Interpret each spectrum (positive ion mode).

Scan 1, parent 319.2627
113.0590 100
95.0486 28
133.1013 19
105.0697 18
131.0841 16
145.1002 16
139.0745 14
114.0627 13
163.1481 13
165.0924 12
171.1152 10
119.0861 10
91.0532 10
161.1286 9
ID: Ion formula C21H35O2+; adduct and structure open. RT 10.4 min.
Peaks:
  m/z 171.1152 C13H15+
  m/z 163.1481 C12H19+
  m/z 145.1002 C11H13+
  m/z 139.0745 C8H11O2+
  m/z 133.1013 C10H13+
  m/z 131.0841 C10H11+
  m/z 113.0590 C6H9O2+
  m/z 105.0697 C8H9+
  m/z 95.0486 C6H7O+
  m/z 91.0532 C7H7+

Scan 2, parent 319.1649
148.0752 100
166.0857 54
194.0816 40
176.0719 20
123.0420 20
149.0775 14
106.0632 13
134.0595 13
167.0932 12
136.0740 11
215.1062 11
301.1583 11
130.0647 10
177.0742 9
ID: Likely formula C17H22N2O4 ([M+H]+, ion C17H23N2O4+). RT 4.8 min.
Peaks:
  m/z 215.1062 C14H15O2+
  m/z 167.0932 C9H13NO2+•
  m/z 166.0857 C9H12NO2+
  m/z 148.0752 C9H10NO+
  m/z 134.0595 C8H8NO+
  m/z 130.0647 C9H8N+

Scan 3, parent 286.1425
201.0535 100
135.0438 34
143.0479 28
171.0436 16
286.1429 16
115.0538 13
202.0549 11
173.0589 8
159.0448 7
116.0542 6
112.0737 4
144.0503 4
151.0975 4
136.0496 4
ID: Ion formula C17H20NO3+; adduct and structure open. RT 7.6 min.
Peaks:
  m/z 286.1429 precursor
  m/z 201.0535 C12H9O3+ loss of C5H11N
  m/z 173.0589 C11H9O2+
  m/z 171.0436 C11H7O2+
  m/z 143.0479 C10H7O+
  m/z 135.0438 C8H7O2+
  m/z 115.0538 C9H7+

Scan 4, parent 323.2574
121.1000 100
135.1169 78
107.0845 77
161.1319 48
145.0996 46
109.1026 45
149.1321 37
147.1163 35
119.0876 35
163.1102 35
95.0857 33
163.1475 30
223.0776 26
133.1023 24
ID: Ion formula C20H35O3+; adduct and structure open. RT 9.3 min.
Peaks:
  m/z 163.1475 C12H19+
  m/z 163.1102 C11H15O+
  m/z 161.1319 C12H17+
  m/z 149.1321 C11H17+
  m/z 147.1163 C11H15+
  m/z 145.0996 C11H13+
  m/z 135.1169 C10H15+
  m/z 121.1000 C9H13+
  m/z 107.0845 C8H11+
  m/z 95.0857 C7H11+

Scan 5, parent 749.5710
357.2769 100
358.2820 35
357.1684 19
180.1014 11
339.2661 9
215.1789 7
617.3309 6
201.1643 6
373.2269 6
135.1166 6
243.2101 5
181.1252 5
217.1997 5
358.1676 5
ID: Ion formula C48H77O6+; adduct and structure open. RT 7.7 min.
Peaks:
  m/z 357.2769 C24H37O2+
  m/z 357.1684 C21H25O5+
  m/z 339.2661 C24H35O+
  m/z 243.2101 C18H27+
  m/z 215.1789 C16H23+
  m/z 135.1166 C10H15+

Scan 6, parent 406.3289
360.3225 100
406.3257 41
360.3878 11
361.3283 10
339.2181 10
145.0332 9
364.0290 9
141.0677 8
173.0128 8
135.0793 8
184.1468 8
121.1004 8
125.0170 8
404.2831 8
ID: Ion formula C23H45NNaO3+; adduct and structure open. Another ion of the same compound would help confirm this. RT 12.6 min.
Peaks:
  m/z 406.3257 precursor
  m/z 360.3225 C22H43NNaO+ loss of CH2O2
  m/z 135.0793 C9H11O+
  m/z 121.1004 C9H13+

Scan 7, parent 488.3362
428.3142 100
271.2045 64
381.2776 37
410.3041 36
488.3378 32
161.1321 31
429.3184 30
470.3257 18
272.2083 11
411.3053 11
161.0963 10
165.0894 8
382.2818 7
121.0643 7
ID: Likely formula C29H45NO5 ([M+H]+, ion C29H46NO5+). Likely class: Steroids and steroid derivatives. RT 6.5 min.
Peaks:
  m/z 488.3378 precursor
  m/z 470.3257 C29H44NO4+ loss of H2O
  m/z 428.3142 C27H42NO3+ loss of C2H4O2
  m/z 410.3041 C27H40NO2+ loss of C2H6O3
  m/z 381.2776 C26H37O2+
  m/z 271.2045 C19H27O+
  m/z 165.0894 C10H13O2+
  m/z 161.1321 C12H17+
  m/z 161.0963 C11H13O+
  m/z 121.0643 C8H9O+

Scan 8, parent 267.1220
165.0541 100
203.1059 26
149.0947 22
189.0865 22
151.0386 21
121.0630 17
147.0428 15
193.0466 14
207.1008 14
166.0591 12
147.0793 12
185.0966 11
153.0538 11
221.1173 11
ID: Ion formula C14H19O5+; adduct and structure open. RT 4.9 min.
Peaks:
  m/z 207.1008 C12H15O3+ loss of C2H4O2
  m/z 203.1059 C13H15O2+ loss of CH2O2 + H2O
  m/z 165.0541 C9H9O3+
  m/z 153.0538 C8H9O3+
  m/z 151.0386 C8H7O3+
  m/z 149.0947 C10H13O+
  m/z 147.0793 C10H11O+
  m/z 147.0428 C9H7O2+

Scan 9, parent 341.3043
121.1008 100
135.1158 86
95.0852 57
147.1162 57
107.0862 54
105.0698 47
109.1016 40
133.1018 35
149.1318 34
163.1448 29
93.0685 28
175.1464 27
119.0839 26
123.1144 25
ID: Ion formula C21H41O3+; adduct and structure open. Another ion of the same compound would help confirm this. RT 10.5 min.
Peaks:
  m/z 175.1464 C13H19+
  m/z 149.1318 C11H17+
  m/z 147.1162 C11H15+
  m/z 135.1158 C10H15+
  m/z 121.1008 C9H13+
  m/z 109.1016 C8H13+
  m/z 105.0698 C8H9+
  m/z 95.0852 C7H11+
  m/z 93.0685 C7H9+

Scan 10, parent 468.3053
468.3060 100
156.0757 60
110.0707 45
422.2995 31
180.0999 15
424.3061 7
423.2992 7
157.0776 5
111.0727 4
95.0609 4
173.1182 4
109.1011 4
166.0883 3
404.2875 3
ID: Likely formula C24H41N3O6 ([M+H]+, ion C24H42N3O6+). RT 5.2 min.
Peaks:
  m/z 468.3060 precursor
  m/z 422.2995 C23H40N3O4+ loss of CH2O2
  m/z 156.0757 C6H10N3O2+
  m/z 110.0707 C5H8N3+
  m/z 109.1011 C8H13+

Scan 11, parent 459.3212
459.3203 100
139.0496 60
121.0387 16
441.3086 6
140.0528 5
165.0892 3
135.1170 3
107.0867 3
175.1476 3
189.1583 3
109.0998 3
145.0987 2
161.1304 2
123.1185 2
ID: Ion formula C27H43N2O4+; adduct and structure open. RT 9.5 min.
Peaks:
  m/z 459.3203 precursor
  m/z 441.3086 C27H41N2O3+ loss of H2O
  m/z 189.1583 C9H21N2O2+
  m/z 175.1476 C13H19+
  m/z 139.0496 C6H7N2O2+
  m/z 135.1170 C10H15+
  m/z 121.0387 C6H5N2O+
  m/z 109.0998 C8H13+

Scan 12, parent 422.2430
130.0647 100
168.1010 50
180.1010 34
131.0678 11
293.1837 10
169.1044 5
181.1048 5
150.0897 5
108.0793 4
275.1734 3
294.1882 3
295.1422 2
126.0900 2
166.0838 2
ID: Likely formula C25H31N3O3 ([M+H]+, ion C25H32N3O3+). RT 7.0 min.
Peaks:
  m/z 293.1837 C16H25N2O3+
  m/z 180.1010 C10H14NO2+
  m/z 168.1010 C9H14NO2+
  m/z 150.0897 C9H12NO+
  m/z 130.0647 C9H8N+
  m/z 108.0793 C7H10N+

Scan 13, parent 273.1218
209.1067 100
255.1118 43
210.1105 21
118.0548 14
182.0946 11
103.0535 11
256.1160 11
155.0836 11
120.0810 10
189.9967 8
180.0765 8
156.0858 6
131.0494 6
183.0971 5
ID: Likely formula C15H16N2O3 ([M+H]+, ion C15H17N2O3+). Likely class: Carboxylic acids and derivatives. RT 3.0 min.
Peaks:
  m/z 255.1118 C15H15N2O2+ loss of H2O
  m/z 209.1067 C14H13N2+ loss of CH2O2 + H2O
  m/z 182.0946 C13H12N+ loss of C2H5NO3
  m/z 131.0494 C9H7O+
  m/z 120.0810 C8H10N+
  m/z 103.0535 C8H7+

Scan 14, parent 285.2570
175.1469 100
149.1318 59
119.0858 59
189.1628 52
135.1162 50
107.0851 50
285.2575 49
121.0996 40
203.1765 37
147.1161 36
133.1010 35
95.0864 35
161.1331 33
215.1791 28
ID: Ion formula C21H33+; adduct and structure open. RT 8.5 min.
Peaks:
  m/z 285.2575 precursor
  m/z 215.1791 C16H23+ loss of C5H10
  m/z 189.1628 C14H21+ loss of C7H12
  m/z 175.1469 C13H19+
  m/z 149.1318 C11H17+
  m/z 147.1161 C11H15+
  m/z 135.1162 C10H15+
  m/z 133.1010 C10H13+
  m/z 121.0996 C9H13+
  m/z 119.0858 C9H11+
  m/z 107.0851 C8H11+

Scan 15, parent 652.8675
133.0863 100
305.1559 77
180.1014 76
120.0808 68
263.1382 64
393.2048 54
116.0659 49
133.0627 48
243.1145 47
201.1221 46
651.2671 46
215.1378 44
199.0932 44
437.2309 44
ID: No annotation. RT 4.9 min.

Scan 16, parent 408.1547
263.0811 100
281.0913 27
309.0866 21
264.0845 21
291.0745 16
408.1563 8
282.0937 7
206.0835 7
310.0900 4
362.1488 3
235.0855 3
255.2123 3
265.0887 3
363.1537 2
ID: Likely formula C22H21N3O5 ([M+H]+, ion C22H22N3O5+). RT 7.0 min.
Chance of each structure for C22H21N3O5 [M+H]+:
  0.23 CC(C)C(NC(=O)c1cc2c([nH]c3ccccc32)c(-c2ccc(CO)o2)n1)C(=O)O (in silico)
  0.77 none of these
Peaks:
  m/z 408.1563 precursor
  m/z 291.0745 C17H11N2O3+
  m/z 281.0913 C16H13N2O3+
  m/z 263.0811 C16H11N2O2+

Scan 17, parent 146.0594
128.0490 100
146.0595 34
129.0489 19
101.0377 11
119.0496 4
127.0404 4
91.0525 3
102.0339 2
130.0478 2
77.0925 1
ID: Ion formula C9H8NO+; adduct and structure open. Likely class: Isoquinolines and derivatives. RT 3.3 min.
Peaks:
  m/z 146.0595 precursor
  m/z 128.0490 C9H6N+ loss of H2O
  m/z 101.0377 C8H5+ loss of CH3NO

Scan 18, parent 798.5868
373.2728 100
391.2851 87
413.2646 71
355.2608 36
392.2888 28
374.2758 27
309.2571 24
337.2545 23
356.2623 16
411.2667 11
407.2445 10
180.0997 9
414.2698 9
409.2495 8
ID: Ion formula C48H80NO8+; adduct and structure open. Another ion of the same compound would help confirm this. RT 7.9 min.
Peaks:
  m/z 411.2667 C30H35O+
  m/z 409.2495 C30H33O+
  m/z 407.2445 C26H33NO3+•
  m/z 391.2851 C27H37NO+•
  m/z 373.2728 C24H37O3+
  m/z 355.2608 C24H35O2+
  m/z 309.2571 C23H33+

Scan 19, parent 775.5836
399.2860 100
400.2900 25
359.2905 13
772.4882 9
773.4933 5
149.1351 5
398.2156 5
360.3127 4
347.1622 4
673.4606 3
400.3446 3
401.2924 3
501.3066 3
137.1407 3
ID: Ion formula C48H80NaO6+; adduct and structure open. RT 10.0 min.
Peaks:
  m/z 399.2860 C24H40NaO3+
  m/z 359.2905 C22H40NaO2+

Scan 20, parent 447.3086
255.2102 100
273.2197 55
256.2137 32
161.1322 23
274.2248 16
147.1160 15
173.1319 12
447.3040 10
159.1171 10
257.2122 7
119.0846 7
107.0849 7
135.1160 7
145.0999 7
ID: Likely formula C27H42O5 ([M+H]+, ion C27H43O5+). RT 9.6 min.
Chance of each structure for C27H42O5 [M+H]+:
  0.30 CC1COC2(OC3CC4C5CCC6CC(O)CCC6(C)C5CCC4(C)C3C2C)C(O)C1=O
  0.04 CC1C2C(CC3C4CCC5CC(O)CCC5(C)C4CCC32C)OC12CCC(C(=O)O)CO2 (in silico)
  0.66 none of these
Peaks:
  m/z 447.3040 precursor
  m/z 273.2197 C19H29O+
  m/z 255.2102 C19H27+
  m/z 173.1319 C13H17+
  m/z 161.1322 C12H17+
  m/z 147.1160 C11H15+
  m/z 145.0999 C11H13+
  m/z 135.1160 C10H15+
  m/z 119.0846 C9H11+
  m/z 107.0849 C8H11+

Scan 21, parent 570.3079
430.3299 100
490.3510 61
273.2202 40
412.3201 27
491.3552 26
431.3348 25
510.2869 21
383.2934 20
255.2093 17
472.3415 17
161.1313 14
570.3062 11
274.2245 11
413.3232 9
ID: Likely formula C29H47NO8S ([M+H]+, ion C29H48NO8S+). Likely class: Steroids and steroid derivatives. RT 6.3 min.
Peaks:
  m/z 570.3062 precursor
  m/z 510.2869 C27H44NO6S+ loss of C2H4O2
  m/z 490.3510 C29H48NO5+ loss of SO3
  m/z 472.3415 C29H46NO4+ loss of H2O4S
  m/z 430.3299 C27H44NO3+
  m/z 412.3201 C27H42NO2+
  m/z 383.2934 C26H39O2+
  m/z 273.2202 C19H29O+
  m/z 255.2093 C19H27+
  m/z 161.1313 C12H17+

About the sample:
Organisms in the study include: Homo sapiens, Rattus norvegicus
Acquired on: maXis
Preparation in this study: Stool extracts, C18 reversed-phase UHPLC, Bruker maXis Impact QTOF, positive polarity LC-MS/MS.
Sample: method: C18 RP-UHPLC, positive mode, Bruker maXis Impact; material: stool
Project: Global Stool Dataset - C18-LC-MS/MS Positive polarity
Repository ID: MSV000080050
